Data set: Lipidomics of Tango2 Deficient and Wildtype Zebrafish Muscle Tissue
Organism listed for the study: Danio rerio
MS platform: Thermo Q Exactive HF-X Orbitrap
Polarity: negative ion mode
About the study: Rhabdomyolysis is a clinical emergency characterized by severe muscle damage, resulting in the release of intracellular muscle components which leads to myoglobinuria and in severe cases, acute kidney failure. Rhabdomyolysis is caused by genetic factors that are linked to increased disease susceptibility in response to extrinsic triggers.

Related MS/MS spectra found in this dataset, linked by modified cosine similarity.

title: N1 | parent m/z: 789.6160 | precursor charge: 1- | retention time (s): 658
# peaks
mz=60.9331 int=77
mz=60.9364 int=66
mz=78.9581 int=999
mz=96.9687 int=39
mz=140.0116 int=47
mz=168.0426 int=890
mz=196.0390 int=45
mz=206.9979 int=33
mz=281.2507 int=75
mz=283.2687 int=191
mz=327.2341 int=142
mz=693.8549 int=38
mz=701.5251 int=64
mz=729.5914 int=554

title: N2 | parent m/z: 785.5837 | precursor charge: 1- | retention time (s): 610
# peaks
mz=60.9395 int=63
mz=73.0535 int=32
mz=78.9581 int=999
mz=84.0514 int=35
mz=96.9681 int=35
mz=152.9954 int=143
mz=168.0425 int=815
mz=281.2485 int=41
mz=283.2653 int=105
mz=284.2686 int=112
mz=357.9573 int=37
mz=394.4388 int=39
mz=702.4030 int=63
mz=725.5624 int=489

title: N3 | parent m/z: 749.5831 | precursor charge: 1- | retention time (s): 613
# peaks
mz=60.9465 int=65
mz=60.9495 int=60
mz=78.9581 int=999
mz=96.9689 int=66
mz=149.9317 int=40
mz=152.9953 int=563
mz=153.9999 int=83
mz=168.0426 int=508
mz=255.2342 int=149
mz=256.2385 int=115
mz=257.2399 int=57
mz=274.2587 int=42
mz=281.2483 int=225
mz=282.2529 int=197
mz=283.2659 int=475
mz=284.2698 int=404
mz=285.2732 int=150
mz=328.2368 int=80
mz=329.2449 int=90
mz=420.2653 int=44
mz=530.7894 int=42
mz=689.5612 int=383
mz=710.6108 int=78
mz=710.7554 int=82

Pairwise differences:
N1 vs N2: delta m/z 4.0323, +H4
N2 vs N3: delta m/z 36.0006, +C3

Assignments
N1: SM 37:1;O2, C42H85N2O6P, [M+HCOO]-; sphingomyelin by its class-specific fragments.
N2: Precursor ion composition C43H82N2O8P-; no structure assigned.
N3: sphingomyelin; SM 34:0;O2; C39H81N2O6P; [M+HCOO]-. Only the total of carbons and double bonds is known.
